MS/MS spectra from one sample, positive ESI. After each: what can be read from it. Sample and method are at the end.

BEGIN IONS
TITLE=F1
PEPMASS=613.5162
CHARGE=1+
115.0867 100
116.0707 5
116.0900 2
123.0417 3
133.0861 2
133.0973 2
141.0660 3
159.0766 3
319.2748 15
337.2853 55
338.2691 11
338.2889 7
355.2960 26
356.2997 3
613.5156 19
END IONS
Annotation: C35H69N2O6+; most likely C35H68N2O6 as [M+H]+. No structure assigned. Likely class: Carboxylic acids and derivatives. Observed at 488 s.
Peak formulas, by exact mass: 613.5156 C35H69N2O6+ precursor; 355.2960 C20H39N2O3+; 338.2691 C20H36NO3+; 337.2853 C20H37N2O2+; 319.2748 C20H35N2O+; 116.0707 C5H10NO2+; 115.0867 C5H11N2O+
Chance of each structure for C35H68N2O6 [M+H]+: CC(C)CCCCCCCCCC(O)CC(=O)OC(CCCCCCCCCC(C)C)CC(=O)NC(CCCN)C(=O)O (in silico), p=0.13; something else, p=0.87

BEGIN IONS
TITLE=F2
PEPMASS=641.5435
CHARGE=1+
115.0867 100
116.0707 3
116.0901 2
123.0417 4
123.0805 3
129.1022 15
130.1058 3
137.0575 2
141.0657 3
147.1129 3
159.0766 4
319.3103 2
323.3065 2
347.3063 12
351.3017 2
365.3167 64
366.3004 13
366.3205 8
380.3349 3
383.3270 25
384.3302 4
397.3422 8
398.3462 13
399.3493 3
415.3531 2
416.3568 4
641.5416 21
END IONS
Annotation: C37H73N2O6+; most likely C37H72N2O6 as [M+H]+. No structure assigned. Likely class: Carboxylic acids and derivatives. Observed at 511 s.
Peak formulas, by exact mass: 641.5416 C37H73N2O6+ precursor; 397.3422 C23H45N2O3+; 383.3270 C22H43N2O3+; 366.3004 C22H40NO3+; 365.3167 C22H41N2O2+; 347.3063 C22H39N2O+; 129.1022 C6H13N2O+; 115.0867 C5H11N2O+

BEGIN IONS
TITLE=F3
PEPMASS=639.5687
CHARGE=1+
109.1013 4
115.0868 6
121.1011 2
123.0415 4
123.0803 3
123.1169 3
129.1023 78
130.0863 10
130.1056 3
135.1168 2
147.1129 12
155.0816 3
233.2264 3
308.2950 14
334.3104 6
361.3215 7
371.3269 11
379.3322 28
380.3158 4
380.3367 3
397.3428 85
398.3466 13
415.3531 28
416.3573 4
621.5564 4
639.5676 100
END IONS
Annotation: C38H75N2O5+; most likely C38H74N2O5 as [M+H]+. No structure assigned. Likely class: Carboxylic acids and derivatives. Observed at 512 s.
Peak formulas, by exact mass: 639.5676 C38H75N2O5+ precursor; 621.5564 C38H73N2O4+ (H2O lost); 415.3531 C23H47N2O4+; 397.3428 C23H45N2O3+; 380.3158 C23H42NO3+; 379.3322 C23H43N2O2+; 371.3269 C21H43N2O3+; 334.3104 C22H40NO+; 308.2950 C20H38NO+; 147.1129 C6H15N2O2+; 130.0863 C6H12NO2+; 129.1023 C6H13N2O+; 115.0868 C5H11N2O+; 109.1013 C8H13+
Chance of each structure for C38H74N2O5 [M+H]+: CCCCCCCCCCCCCCC(=O)OC(CCCCCCCCC)CCCCCCCC(=O)NC(CCCN)C(=O)O, p=0.14; CC(C)CCCCCCCCCCCC(=O)OC(CCCCCCCCCCCC(C)C)CC(=O)NC(CCCCN)C(=O)O (in silico), p=0.14; something else, p=0.72

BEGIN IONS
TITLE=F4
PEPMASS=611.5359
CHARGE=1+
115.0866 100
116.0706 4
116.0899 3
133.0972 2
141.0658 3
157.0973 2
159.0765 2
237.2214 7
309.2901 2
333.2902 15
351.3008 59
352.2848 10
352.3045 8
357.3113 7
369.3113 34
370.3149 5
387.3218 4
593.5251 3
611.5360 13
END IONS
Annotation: Composition C36H71N2O5+; not identified further. Likely class: Carboxylic acids and derivatives. Observed at 511 s.
Peak formulas, by exact mass: 611.5360 C36H71N2O5+ precursor; 387.3218 C21H43N2O4+; 369.3113 C21H41N2O3+; 357.3113 C20H41N2O3+; 352.2848 C21H38NO3+; 351.3008 C21H39N2O2+; 333.2902 C21H37N2O+; 237.2214 C16H29O+; 115.0866 C5H11N2O+

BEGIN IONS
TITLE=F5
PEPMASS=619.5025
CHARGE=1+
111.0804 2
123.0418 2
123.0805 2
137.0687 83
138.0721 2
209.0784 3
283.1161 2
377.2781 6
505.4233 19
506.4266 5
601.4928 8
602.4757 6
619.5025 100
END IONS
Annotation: C35H68N2NaO5+; most likely C35H68N2O5 as [M+Na]+. No structure assigned. Likely class: Carboxylic acids and derivatives. Observed at 501 s.
Peak formulas, by exact mass: 619.5025 C35H68N2NaO5+ precursor; 602.4757 C35H65NNaO5+ (NH3 lost); 601.4928 C35H66N2NaO4+ (H2O lost); 505.4233 C30H58NaO4+; 377.2781 C20H38N2NaO3+; 137.0687 C5H10N2NaO+
Chance of each structure for C35H68N2O5 [M+Na]+: CCCCCCCCCCCCCCC(=O)OC(CCCCCCC)CCCCCCC(=O)NC(CCCN)C(=O)O, p=0.17; CCCCCCCCCCCCCCCC(=O)OC(CCCCCC)CCCCCCC(=O)NC(CCCN)C(=O)O, p=0.07; something else, p=0.76

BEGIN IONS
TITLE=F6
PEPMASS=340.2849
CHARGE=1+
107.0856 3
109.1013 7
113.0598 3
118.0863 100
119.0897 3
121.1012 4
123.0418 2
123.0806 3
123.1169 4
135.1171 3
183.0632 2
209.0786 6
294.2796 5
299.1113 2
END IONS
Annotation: Composition C20H38NO3+; not identified further. Observed at 472 s.
Peak formulas, by exact mass: 294.2796 C19H36NO+ (CH2O2 lost); 118.0863 C5H12NO2+; 109.1013 C8H13+

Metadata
Source: Flavobacterium sp. GV030
Instrument: Q Exactive
Study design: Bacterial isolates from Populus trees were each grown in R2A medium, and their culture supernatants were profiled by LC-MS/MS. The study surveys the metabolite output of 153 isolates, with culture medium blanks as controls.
Run details: medium: R2A; material: culture supernatant; strain: Flavobacterium sp. GV030; extract: methanol-water (1:1); method: C18 reverse phase, positive mode, Q Exactive
Dataset: Populus trees 153 microbial isolates
Accession: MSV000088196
